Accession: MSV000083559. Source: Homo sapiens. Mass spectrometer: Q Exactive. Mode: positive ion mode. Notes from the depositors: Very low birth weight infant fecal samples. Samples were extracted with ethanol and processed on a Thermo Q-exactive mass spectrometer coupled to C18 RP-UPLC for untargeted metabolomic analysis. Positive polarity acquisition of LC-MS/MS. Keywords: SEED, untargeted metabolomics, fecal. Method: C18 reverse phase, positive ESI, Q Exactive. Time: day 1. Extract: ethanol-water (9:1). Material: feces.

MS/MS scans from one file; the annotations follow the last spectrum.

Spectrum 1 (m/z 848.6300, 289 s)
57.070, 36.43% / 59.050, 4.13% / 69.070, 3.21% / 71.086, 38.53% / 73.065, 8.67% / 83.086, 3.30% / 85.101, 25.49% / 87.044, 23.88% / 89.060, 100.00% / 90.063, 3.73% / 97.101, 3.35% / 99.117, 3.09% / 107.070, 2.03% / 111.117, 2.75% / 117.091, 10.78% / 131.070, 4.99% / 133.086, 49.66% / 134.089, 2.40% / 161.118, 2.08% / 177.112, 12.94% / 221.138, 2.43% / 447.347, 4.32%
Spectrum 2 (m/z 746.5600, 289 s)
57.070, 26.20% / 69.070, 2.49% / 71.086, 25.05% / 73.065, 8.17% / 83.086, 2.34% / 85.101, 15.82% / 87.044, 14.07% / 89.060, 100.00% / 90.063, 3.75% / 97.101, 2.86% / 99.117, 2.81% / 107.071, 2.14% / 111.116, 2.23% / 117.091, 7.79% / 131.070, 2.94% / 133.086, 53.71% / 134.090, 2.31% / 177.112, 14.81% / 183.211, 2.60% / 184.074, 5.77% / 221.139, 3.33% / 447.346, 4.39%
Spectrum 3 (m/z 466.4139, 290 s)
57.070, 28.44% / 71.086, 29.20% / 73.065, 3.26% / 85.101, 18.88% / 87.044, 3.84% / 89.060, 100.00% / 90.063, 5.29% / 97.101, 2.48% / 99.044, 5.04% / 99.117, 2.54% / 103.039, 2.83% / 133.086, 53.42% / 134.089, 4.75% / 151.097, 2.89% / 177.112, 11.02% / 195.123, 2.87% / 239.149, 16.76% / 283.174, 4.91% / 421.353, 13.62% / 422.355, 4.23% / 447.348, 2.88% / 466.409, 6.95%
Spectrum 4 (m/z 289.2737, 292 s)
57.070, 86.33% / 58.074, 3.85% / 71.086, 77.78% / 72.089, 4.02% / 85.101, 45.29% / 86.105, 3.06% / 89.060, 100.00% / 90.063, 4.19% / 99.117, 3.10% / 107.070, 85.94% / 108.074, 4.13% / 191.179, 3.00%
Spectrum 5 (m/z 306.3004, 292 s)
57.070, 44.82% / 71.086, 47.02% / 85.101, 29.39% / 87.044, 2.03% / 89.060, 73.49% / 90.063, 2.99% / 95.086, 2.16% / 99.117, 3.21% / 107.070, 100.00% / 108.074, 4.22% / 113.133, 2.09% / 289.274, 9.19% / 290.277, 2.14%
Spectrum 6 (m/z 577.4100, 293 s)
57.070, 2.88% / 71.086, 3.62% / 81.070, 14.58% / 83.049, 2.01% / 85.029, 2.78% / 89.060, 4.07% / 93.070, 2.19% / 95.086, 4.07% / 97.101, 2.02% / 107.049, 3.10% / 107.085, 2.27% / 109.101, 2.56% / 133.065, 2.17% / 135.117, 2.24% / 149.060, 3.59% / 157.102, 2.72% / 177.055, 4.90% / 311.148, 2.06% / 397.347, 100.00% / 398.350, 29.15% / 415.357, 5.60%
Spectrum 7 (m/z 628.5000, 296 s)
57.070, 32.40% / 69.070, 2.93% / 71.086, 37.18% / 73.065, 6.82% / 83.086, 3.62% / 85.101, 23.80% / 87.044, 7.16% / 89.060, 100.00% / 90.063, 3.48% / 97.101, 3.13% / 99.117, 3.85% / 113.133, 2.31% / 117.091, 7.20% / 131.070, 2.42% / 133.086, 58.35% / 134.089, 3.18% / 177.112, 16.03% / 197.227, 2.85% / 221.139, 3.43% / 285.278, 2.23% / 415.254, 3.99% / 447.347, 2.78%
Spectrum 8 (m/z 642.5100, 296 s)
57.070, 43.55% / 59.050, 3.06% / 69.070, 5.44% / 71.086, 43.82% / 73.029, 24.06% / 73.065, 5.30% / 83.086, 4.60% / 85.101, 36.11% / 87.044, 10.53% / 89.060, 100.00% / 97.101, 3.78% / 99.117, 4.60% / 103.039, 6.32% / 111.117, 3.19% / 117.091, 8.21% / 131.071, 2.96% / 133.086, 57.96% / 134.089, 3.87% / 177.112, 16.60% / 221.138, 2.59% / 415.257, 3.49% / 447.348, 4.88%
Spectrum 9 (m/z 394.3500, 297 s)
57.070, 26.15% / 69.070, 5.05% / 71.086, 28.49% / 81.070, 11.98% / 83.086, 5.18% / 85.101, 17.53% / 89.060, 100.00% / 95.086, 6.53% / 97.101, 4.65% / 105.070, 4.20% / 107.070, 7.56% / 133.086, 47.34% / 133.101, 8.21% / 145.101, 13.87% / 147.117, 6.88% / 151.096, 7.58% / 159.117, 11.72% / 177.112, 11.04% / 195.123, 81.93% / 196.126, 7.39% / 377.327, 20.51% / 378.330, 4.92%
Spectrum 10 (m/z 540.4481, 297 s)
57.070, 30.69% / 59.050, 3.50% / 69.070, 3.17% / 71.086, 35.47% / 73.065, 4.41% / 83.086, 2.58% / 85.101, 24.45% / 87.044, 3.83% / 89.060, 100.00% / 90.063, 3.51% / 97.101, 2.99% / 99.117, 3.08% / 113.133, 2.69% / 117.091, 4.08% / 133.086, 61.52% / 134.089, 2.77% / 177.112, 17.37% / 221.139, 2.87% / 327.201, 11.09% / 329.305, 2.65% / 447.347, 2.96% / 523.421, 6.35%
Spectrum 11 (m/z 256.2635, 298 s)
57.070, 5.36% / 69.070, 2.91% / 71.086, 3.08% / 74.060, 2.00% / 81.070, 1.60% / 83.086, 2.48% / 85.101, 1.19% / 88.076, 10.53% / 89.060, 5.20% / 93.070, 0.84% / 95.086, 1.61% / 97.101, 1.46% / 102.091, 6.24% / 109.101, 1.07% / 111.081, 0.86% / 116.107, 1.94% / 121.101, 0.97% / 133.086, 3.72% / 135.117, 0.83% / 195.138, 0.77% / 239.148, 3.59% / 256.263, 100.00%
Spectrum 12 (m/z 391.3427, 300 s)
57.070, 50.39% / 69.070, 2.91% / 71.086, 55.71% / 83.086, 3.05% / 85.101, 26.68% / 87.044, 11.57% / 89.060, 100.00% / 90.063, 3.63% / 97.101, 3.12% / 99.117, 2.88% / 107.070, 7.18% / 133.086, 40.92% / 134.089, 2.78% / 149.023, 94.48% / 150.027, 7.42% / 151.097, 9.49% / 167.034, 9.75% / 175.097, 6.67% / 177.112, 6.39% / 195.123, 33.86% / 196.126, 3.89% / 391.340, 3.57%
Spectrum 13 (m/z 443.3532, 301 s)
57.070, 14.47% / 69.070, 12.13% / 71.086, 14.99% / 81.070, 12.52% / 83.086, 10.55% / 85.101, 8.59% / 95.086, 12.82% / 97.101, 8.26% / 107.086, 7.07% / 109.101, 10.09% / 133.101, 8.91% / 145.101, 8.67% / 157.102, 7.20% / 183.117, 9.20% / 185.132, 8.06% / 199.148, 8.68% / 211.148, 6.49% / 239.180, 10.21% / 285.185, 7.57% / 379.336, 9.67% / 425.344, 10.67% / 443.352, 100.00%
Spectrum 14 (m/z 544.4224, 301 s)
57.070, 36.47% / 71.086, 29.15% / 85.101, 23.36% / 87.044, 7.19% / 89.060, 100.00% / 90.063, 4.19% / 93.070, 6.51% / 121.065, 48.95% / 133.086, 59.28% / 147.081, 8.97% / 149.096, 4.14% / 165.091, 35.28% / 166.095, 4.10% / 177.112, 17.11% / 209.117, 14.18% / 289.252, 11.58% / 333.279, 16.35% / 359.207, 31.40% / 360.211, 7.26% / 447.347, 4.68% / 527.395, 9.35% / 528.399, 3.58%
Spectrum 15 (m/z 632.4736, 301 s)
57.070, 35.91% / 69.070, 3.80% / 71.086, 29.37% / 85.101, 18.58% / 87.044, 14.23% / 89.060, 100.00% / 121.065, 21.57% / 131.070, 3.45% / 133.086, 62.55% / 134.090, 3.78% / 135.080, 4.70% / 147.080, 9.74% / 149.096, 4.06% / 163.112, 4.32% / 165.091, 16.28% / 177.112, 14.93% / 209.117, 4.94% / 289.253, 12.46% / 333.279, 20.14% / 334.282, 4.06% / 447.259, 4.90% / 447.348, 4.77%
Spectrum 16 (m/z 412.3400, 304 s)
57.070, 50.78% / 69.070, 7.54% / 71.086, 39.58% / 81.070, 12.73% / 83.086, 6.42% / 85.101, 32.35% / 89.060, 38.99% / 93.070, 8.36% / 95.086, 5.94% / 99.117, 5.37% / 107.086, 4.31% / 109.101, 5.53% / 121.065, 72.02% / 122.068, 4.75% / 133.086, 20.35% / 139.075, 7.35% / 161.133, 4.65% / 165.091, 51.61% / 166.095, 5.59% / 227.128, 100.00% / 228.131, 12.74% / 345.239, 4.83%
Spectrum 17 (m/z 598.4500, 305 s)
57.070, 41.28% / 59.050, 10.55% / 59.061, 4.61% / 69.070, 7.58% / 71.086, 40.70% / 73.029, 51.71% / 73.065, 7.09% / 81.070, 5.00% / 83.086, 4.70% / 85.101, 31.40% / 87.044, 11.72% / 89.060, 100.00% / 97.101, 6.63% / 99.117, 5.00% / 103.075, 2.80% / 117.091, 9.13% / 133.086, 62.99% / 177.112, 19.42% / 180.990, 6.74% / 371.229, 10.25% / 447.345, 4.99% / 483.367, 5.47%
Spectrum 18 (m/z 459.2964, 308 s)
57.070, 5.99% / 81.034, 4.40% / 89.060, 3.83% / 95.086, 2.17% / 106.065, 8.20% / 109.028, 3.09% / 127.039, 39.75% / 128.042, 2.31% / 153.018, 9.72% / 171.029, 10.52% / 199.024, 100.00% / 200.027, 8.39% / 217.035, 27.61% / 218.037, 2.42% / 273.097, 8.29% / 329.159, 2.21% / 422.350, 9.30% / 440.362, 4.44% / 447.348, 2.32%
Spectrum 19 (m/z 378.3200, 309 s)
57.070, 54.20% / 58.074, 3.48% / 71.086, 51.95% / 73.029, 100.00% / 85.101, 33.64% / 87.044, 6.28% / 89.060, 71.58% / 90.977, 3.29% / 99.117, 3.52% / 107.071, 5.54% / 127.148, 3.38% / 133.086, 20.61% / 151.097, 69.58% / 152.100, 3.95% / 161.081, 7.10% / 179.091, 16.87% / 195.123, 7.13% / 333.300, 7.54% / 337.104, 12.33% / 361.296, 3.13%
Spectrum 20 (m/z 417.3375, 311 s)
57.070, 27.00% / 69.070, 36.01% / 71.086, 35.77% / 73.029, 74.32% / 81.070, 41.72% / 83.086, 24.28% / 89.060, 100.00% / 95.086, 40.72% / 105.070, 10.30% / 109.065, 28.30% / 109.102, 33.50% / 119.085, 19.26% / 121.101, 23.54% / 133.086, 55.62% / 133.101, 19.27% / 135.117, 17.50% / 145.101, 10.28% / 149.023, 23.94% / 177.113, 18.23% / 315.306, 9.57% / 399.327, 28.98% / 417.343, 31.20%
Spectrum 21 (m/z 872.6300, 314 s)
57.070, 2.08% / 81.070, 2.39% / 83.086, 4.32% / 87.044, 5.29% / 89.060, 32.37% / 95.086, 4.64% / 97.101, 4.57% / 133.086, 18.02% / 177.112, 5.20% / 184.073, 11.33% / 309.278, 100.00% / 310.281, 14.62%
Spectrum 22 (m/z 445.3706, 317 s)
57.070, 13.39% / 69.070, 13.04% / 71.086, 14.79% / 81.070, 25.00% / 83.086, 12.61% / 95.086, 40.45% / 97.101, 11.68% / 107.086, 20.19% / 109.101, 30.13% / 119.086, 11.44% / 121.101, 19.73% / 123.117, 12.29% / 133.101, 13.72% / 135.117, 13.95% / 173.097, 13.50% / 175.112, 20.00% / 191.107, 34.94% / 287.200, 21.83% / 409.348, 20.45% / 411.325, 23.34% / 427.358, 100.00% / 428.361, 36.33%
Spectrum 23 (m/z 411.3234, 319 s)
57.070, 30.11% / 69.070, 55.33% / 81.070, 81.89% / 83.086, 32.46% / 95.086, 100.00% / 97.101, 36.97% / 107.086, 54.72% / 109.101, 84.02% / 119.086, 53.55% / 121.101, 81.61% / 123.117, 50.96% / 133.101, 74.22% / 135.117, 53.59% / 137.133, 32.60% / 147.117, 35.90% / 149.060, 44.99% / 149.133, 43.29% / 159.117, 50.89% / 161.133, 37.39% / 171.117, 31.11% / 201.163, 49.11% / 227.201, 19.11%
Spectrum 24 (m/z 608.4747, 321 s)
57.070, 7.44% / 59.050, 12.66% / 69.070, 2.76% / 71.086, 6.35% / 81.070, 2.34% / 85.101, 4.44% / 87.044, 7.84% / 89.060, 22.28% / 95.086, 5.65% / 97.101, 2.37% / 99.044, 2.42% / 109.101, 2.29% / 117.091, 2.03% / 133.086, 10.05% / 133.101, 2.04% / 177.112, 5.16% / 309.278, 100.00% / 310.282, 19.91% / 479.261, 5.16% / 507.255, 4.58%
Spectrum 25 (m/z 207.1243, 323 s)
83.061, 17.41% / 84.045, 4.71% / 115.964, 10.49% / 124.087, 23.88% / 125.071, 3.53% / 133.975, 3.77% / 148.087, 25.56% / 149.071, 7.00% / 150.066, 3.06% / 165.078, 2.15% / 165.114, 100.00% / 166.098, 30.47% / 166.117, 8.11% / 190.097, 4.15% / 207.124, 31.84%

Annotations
1 (848.6300): Likely formula C42H86O15 ([M+NH4]+, ion C42H90NO15+). Likely class: Organooxygen compounds.
Possible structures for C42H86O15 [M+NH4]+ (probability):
- 0.30 CCCCCCCCCCCCCCOCCOCCOCCOCCOCCOCCOCCOCCOCCOCCOCCOCCOCCOCCO
- 0.70 not listed
Peaks:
- 57.070 = C4H9+
- 59.050 = C3H7O+
- 71.086 = C5H11+
- 73.065 = C4H9O+
- 85.101 = C6H13+
- 87.044 = C4H7O2+
- 89.060 = C4H9O2+
- 117.091 = C6H13O2+
- 131.070 = C6H11O3+
- 133.086 = C6H13O3+
- 177.112 = C8H17O4+
- 447.347 = C28H47O4+
2 (746.5600): Likely formula C37H76O13 ([M+NH4]+, ion C37H80NO13+). Likely class: Organooxygen compounds.
Possible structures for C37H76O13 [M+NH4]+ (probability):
- 0.30 CCCCCCCCCCCCCOCCOCCOCCOCCOCCOCCOCCOCCOCCOCCOCCOCCO
- 0.06 CC(C)CCCCCCCCCCOCCOCCOCCOCCOCCOCCOCCOCCOCCOCCOCCOCCO
- 0.64 not listed
Peaks:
- 57.070 = C4H9+
- 71.086 = C5H11+
- 73.065 = C4H9O+
- 85.101 = C6H13+
- 87.044 = C4H7O2+
- 89.060 = C4H9O2+
- 117.091 = C6H13O2+
- 133.086 = C6H13O3+
- 177.112 = C8H17O4+
3 (466.4139): Likely formula C25H52O6 ([M+NH4]+, ion C25H56NO6+).
Possible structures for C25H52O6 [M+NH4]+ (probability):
- 0.43 CCCCCCCCCCCCCCCOCCOCCOCCOCCOCCO
- 0.57 not listed
Peaks:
- 57.070 = C4H9+
- 71.086 = C5H11+
- 85.101 = C6H13+
- 99.044 = C5H7O2+
- 239.149 = C10H23O6+
- 421.353 = C23H49O6+ loss of C2H7N
- 466.409 = precursor
4 (289.2737): Likely formula C17H36O3 ([M+H]+, ion C17H37O3+). Likely class: Organooxygen compounds.
Possible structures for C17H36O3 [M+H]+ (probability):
- 0.27 2-(2-tridecoxyethoxy)ethanol, CCCCCCCCCCCCCOCCOCCO
- 0.73 not listed
Peaks:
- 57.070 = C4H9+
- 71.086 = C5H11+
- 85.101 = C6H13+
- 107.070 = C4H11O3+
5 (306.3004): Likely formula C17H36O3 ([M+NH4]+, ion C17H40NO3+). Likely class: Organooxygen compounds.
Possible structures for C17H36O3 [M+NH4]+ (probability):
- 0.17 2-(2-tridecoxyethoxy)ethanol, CCCCCCCCCCCCCOCCOCCO
- 0.83 not listed
Peaks:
- 57.070 = C4H9+
- 71.086 = C5H11+
- 85.101 = C6H13+
- 107.070 = C4H11O3+
- 289.274 = C17H37O3+ loss of NH3
6 (577.4100): Likely formula C34H56O7 ([M+H]+, ion C34H57O7+). Likely class: Steroids and steroid derivatives.
Possible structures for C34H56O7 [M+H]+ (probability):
- 0.11 CC(C)C(C)CCC(C)C1CCC2C3C(=O)C=C4CC(OC5OC(CO)C(O)C(O)C5O)CCC4(C)C3CCC12C (in silico)
- 0.04 CC(C)C(C)CCC(C)C1CCC2C3CC=C4CC(OC5OC(CO)C(O)C(O)C5O)CCC4(C)C3C(=O)CC12C
- 0.85 not listed
Peaks:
- 81.070 = C6H9+
- 95.086 = C7H11+
- 177.055 = C10H9O3+
- 397.347 = C28H45O+
- 415.357 = C28H47O2+
7 (628.5000): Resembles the [M+NH4]+ spectrum of Polidocanol (CCCCCCCCCCCCOCCOCCOCCOCCOCCOCCOCCOCCOCCO, m/z 600.4681); the precursor differs by +C2H4. So [M+NH4]+ of C32H66O10. Probably C2H4 more (chain two carbons longer, or two methyls); the site is not known.
Peaks:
- 57.070 = C4H9+
- 69.070 = C5H9+
- 71.086 = C5H11+
- 73.065 = C4H9O+
- 83.086 = C6H11+
- 85.101 = C6H13+
- 87.044 = C4H7O2+
- 89.060 = C4H9O2+
- 97.101 = C7H13+
- 99.117 = C7H15+
- 113.133 = C8H17+
- 117.091 = C6H13O2+
- 131.070 = C6H11O3+
- 133.086 = C6H13O3+
- 177.112 = C8H17O4+
- 197.227 = C14H29+
- 221.139 = C10H21O5+
- 285.278 = C18H37O2+
- 415.254 = C18H39O10+
8 (642.5100): Likely formula C33H68O10 ([M+NH4]+, ion C33H72NO10+). Likely class: Organooxygen compounds.
Possible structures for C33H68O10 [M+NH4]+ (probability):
- 0.30 CCCCCCCCCCCCCCCOCCOCCOCCOCCOCCOCCOCCOCCOCCO
- 0.70 not listed
Peaks:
- 57.070 = C4H9+
- 69.070 = C5H9+
- 71.086 = C5H11+
- 73.029 = C3H5O2+
- 73.065 = C4H9O+
- 83.086 = C6H11+
- 85.101 = C6H13+
- 87.044 = C4H7O2+
- 89.060 = C4H9O2+
- 99.117 = C7H15+
- 103.039 = C4H7O3+
- 117.091 = C6H13O2+
- 133.086 = C6H13O3+
- 177.112 = C8H17O4+
9 (394.3500): Likely formula C21H44O5 ([M+NH4]+, ion C21H48NO5+). Likely class: Organooxygen compounds.
Possible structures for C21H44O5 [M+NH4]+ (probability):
- 0.30 2-[2-[2-(2-tridecoxyethoxy)ethoxy]ethoxy]ethanol, CCCCCCCCCCCCCOCCOCCOCCOCCO
- 0.05 2-[2-[2-[2-(11-methyldodecoxy)ethoxy]ethoxy]ethoxy]ethanol, CC(C)CCCCCCCCCCOCCOCCOCCOCCO
- 0.65 not listed
Peaks:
- 57.070 = C4H9+
- 69.070 = C5H9+
- 71.086 = C5H11+
- 81.070 = C6H9+
- 83.086 = C6H11+
- 85.101 = C6H13+
- 95.086 = C7H11+
- 97.101 = C7H13+
- 105.070 = C8H9+
- 107.070 = C4H11O3+
- 133.101 = C10H13+
- 145.101 = C11H13+
- 147.117 = C11H15+
- 151.096 = C6H15O4+
- 159.117 = C12H15+
- 195.123 = C8H19O5+
- 377.327 = C21H45O5+ loss of NH3
10 (540.4481): Likely formula C28H58O8 ([M+NH4]+, ion C28H62NO8+). Likely class: Organooxygen compounds.
Possible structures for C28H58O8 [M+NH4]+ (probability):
- 0.48 CCCCCCCCCCCCCCOCCOCCOCCOCCOCCOCCOCCO
- 0.52 not listed
Peaks:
- 57.070 = C4H9+
- 71.086 = C5H11+
- 73.065 = C4H9O+
- 85.101 = C6H13+
- 117.091 = C6H13O2+
- 327.201 = C14H31O8+
- 523.421 = C28H59O8+ loss of NH3
11 (256.2635): Tentative: Palmitamide (C16H33NO, [M+H]+), CCCCCCCCCCCCCCCC(N)=O, or a close isomer. Chain, branch and double-bond positions are not determined. Class: Lipids and lipid-like molecules > Fatty Acyls.
Peaks:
- 57.070 = C4H9+
- 69.070 = C5H9+
- 71.086 = C5H11+
- 74.060 = C3H8NO+
- 81.070 = C6H9+
- 83.086 = C6H11+
- 85.101 = C6H13+
- 88.076 = C4H10NO+
- 93.070 = C7H9+
- 95.086 = C7H11+
- 97.101 = C7H13+
- 102.091 = C5H12NO+
- 109.101 = C8H13+
- 116.107 = C6H14NO+
- 121.101 = C9H13+
- 256.263 = precursor
12 (391.3427): Likely formula C22H46O5 ([M+H]+, ion C22H47O5+). Likely class: Organooxygen compounds.
Possible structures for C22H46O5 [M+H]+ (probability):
- 0.46 2-[2-[2-(2-tetradecoxyethoxy)ethoxy]ethoxy]ethanol, CCCCCCCCCCCCCCOCCOCCOCCOCCO
- 0.54 not listed
Peaks:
- 57.070 = C4H9+
- 71.086 = C5H11+
- 85.101 = C6H13+
- 87.044 = C4H7O2+
- 107.070 = C4H11O3+
- 151.097 = C6H15O4+
- 175.097 = C8H15O4+
- 195.123 = C8H19O5+
- 391.340 = precursor
13 (443.3532): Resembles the [M+H-H2O]+ spectrum of cholestan-6-oxo-3,5-diol (LMST01010126) (CC(C)CCCC(C)C1CCC2C3CC(=O)C4(O)CC(O)CCC4(C)C3CCC12C, m/z 401.3414); the precursor differs by +C2H2O. That gives C29H47O3+. The formula is firmer than the structure.
Peaks:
- 57.070 = C4H9+
- 69.070 = C5H9+
- 71.086 = C5H11+
- 81.070 = C6H9+
- 83.086 = C6H11+
- 95.086 = C7H11+
- 97.101 = C7H13+
- 107.086 = C8H11+
- 109.101 = C8H13+
- 133.101 = C10H13+
- 145.101 = C11H13+
- 157.102 = C12H13+
- 185.132 = C14H17+
- 199.148 = C15H19+
- 211.148 = C16H19+
- 425.344 = C29H45O2+ loss of H2O
- 443.352 = precursor
14 (544.4224): Likely formula C30H54O7 ([M+NH4]+, ion C30H58NO7+). Likely class: Benzene and substituted derivatives.
Peaks:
- 57.070 = C4H9+
- 71.086 = C5H11+
- 85.101 = C6H13+
- 87.044 = C4H7O2+
- 93.070 = C7H9+
- 121.065 = C8H9O+
- 147.081 = C10H11O+
- 149.096 = C10H13O+
- 165.091 = C10H13O2+
- 209.117 = C12H17O3+
- 289.252 = C20H33O+
- 359.207 = C18H31O7+
- 447.347 = C28H47O4+ loss of C2H11NO3
- 527.395 = C30H55O7+ loss of NH3
15 (632.4736): Level 3: related to the [M+NH4]+ ion of Nonoxynol-9, CCCCCCCCCc1ccc(OCCOCCOCCOCCOCCOCCOCCOCCOCCO)cc1, with +CH2 -O (-1.9793 Da). Ion C34H66NO9+, neutral C34H62O9. The formula is firmer than the structure.
Peaks:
- 57.070 = C4H9+
- 71.086 = C5H11+
- 85.101 = C6H13+
- 87.044 = C4H7O2+
- 121.065 = C8H9O+
- 131.070 = C6H11O3+
- 135.080 = C9H11O+
- 147.080 = C10H11O+
- 149.096 = C10H13O+
- 163.112 = C11H15O+
- 165.091 = C10H13O2+
- 209.117 = C12H17O3+
- 289.253 = C20H33O+
- 333.279 = C22H37O2+
16 (412.3400): Likely formula C24H42O4 ([M+NH4]+, ion C24H46NO4+).
Possible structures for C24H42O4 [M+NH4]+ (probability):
- 0.16 2-[2-(2-dodecoxyethoxy)ethoxy]ethoxybenzene, CCCCCCCCCCCCOCCOCCOCCOc1ccccc1
- 0.84 not listed
Peaks:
- 57.070 = C4H9+
- 69.070 = C5H9+
- 71.086 = C5H11+
- 81.070 = C6H9+
- 83.086 = C6H11+
- 85.101 = C6H13+
- 93.070 = C7H9+
- 95.086 = C7H11+
- 99.117 = C7H15+
- 107.086 = C8H11+
- 109.101 = C8H13+
- 121.065 = C8H9O+
- 139.075 = C8H11O2+
- 161.133 = C12H17+
- 165.091 = C10H13O2+
- 227.128 = C12H19O4+
17 (598.4500): Level 3: related to the [M+NH4]+ ion of Polidocanol, CCCCCCCCCCCCOCCOCCOCCOCCOCCOCCOCCOCCOCCO, with -H2 (-2.0157 Da). Formula C30H60O10, [M+NH4]+. The link is tentative.
Peaks:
- 57.070 = C4H9+
- 69.070 = C5H9+
- 71.086 = C5H11+
- 73.065 = C4H9O+
- 81.070 = C6H9+
- 83.086 = C6H11+
- 85.101 = C6H13+
- 87.044 = C4H7O2+
- 89.060 = C4H9O2+
- 97.101 = C7H13+
- 99.117 = C7H15+
- 117.091 = C6H13O2+
- 133.086 = C6H13O3+
- 177.112 = C8H17O4+
18 (459.2964): Likely formula C24H42O8 ([M+H]+, ion C24H43O8+). Likely class: Carboxylic acids and derivatives.
Possible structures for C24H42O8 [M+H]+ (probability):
- 0.37 tetrabutyl butane-1,2,3,4-tetracarboxylate, CCCCOC(=O)CC(C(=O)OCCCC)C(CC(=O)OCCCC)C(=O)OCCCC
- 0.13 tetrakis(2-methylpropyl) butane-1,2,3,4-tetracarboxylate, CC(C)COC(=O)CC(C(=O)OCC(C)C)C(CC(=O)OCC(C)C)C(=O)OCC(C)C
- 0.04 tetrabutan-2-yl butane-1,2,3,4-tetracarboxylate, CCC(C)OC(=O)CC(C(=O)OC(C)CC)C(CC(=O)OC(C)CC)C(=O)OC(C)CC
- 0.03 tetratert-butyl butane-1,2,3,4-tetracarboxylate, CC(C)(C)OC(=O)CC(C(=O)OC(C)(C)C)C(CC(=O)OC(C)(C)C)C(=O)OC(C)(C)C
- 0.43 not listed
Peaks:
- 57.070 = C4H9+
- 81.034 = C5H5O+
- 127.039 = C6H7O3+
- 153.018 = C7H5O4+
- 171.029 = C7H7O5+
- 199.024 = C8H7O6+
- 217.035 = C8H9O7+
- 273.097 = C12H17O7+
19 (378.3200): Likely formula C20H40O5 ([M+NH4]+, ion C20H44NO5+).
Possible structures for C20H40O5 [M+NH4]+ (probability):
- 0.17 CCCCCCCCCCCCCOCCOCCOCCOC=O (in silico)
- 0.83 not listed
Peaks:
- 57.070 = C4H9+
- 71.086 = C5H11+
- 73.029 = C3H5O2+
- 85.101 = C6H13+
- 87.044 = C4H7O2+
- 107.071 = C4H11O3+
- 151.097 = C6H15O4+
- 161.081 = C7H13O4+
- 179.091 = C7H15O5+
- 195.123 = C8H19O5+
- 333.300 = C19H41O4+ loss of CH3NO
20 (417.3375): Composition C27H45O3+; not identified further.
Peaks:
- 57.070 = C4H9+
- 69.070 = C5H9+
- 71.086 = C5H11+
- 73.029 = C3H5O2+
- 81.070 = C6H9+
- 83.086 = C6H11+
- 95.086 = C7H11+
- 105.070 = C8H9+
- 109.065 = C7H9O+
- 109.102 = C8H13+
- 119.085 = C9H11+
- 121.101 = C9H13+
- 133.101 = C10H13+
- 135.117 = C10H15+
- 145.101 = C11H13+
- 149.023 = C8H5O3+
- 315.306 = C23H39+
- 399.327 = C27H43O2+ loss of H2O
21 (872.6300): Likely formula C44H86O15 ([M+NH4]+, ion C44H90NO15+).
Possible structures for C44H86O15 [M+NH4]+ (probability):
- 0.20 CCCCCCCCC=CCCCCCCCC(=O)OCCOCCOCCOCCOCCOCCOCCOCCOCCOCCOCCOCCOCCO (in silico)
- 0.80 not listed
Peaks:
- 83.086 = C6H11+
- 87.044 = C4H7O2+
- 89.060 = C4H9O2+
- 95.086 = C7H11+
- 97.101 = C7H13+
- 133.086 = C6H13O3+
- 177.112 = C8H17O4+
- 184.073 = C9H12O4+•
- 309.278 = C20H37O2+
22 (445.3706): Likely formula C29H48O3 ([M+H]+, ion C29H49O3+). Likely class: Steroids and steroid derivatives.
Peaks:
- 57.070 = C4H9+
- 69.070 = C5H9+
- 71.086 = C5H11+
- 81.070 = C6H9+
- 83.086 = C6H11+
- 95.086 = C7H11+
- 97.101 = C7H13+
- 107.086 = C8H11+
- 109.101 = C8H13+
- 119.086 = C9H11+
- 121.101 = C9H13+
- 123.117 = C9H15+
- 133.101 = C10H13+
- 135.117 = C10H15+
- 173.097 = C12H13O+
- 175.112 = C12H15O+
- 191.107 = C12H15O2+
- 287.200 = C19H27O2+
- 409.348 = C29H45O+ loss of 2 H2O
- 411.325 = C28H43O2+ loss of CH6O
- 427.358 = C29H47O2+ loss of H2O
23 (411.3234): Composition C28H43O2+; not identified further. Co-elutes with 22, which gives this ion as a fragment: possibly formed in the source.
Peaks:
- 57.070 = C4H9+
- 69.070 = C5H9+
- 81.070 = C6H9+
- 83.086 = C6H11+
- 95.086 = C7H11+
- 97.101 = C7H13+
- 107.086 = C8H11+
- 109.101 = C8H13+
- 119.086 = C9H11+
- 121.101 = C9H13+
- 123.117 = C9H15+
- 133.101 = C10H13+
- 135.117 = C10H15+
- 137.133 = C10H17+
- 147.117 = C11H15+
- 149.060 = C9H9O2+
- 149.133 = C11H17+
- 159.117 = C12H15+
- 161.133 = C12H17+
- 171.117 = C13H15+
- 201.163 = C15H21+
- 227.201 = C14H27O2+
24 (608.4747): Likely formula C32H62O9 ([M+NH4]+, ion C32H66NO9+). Likely class: Fatty Acyls.
Possible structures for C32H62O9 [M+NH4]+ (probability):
- 0.17 CCCCCCCCC=CCCCCCCCC(=O)OCCOCCOCCOCCOCCOCCOCCO (in silico)
- 0.83 not listed
Peaks:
- 57.070 = C4H9+
- 59.050 = C3H7O+
- 71.086 = C5H11+
- 85.101 = C6H13+
- 87.044 = C4H7O2+
- 95.086 = C7H11+
- 309.278 = C20H37O2+
25 (207.1243): Composition C10H15N4O+; not identified further.
Peaks:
- 83.061 = C4H7N2+
- 84.045 = C4H6NO+
- 124.087 = C6H10N3+ loss of C4H5NO
- 148.087 = C8H10N3+ loss of C2H5NO
- 149.071 = C8H9N2O+ loss of C2H6N2
- 165.114 = C8H13N4+ loss of C2H2O
- 166.098 = C8H12N3O+ loss of C2H3N
- 190.097 = C10H12N3O+ loss of NH3
- 207.124 = precursor
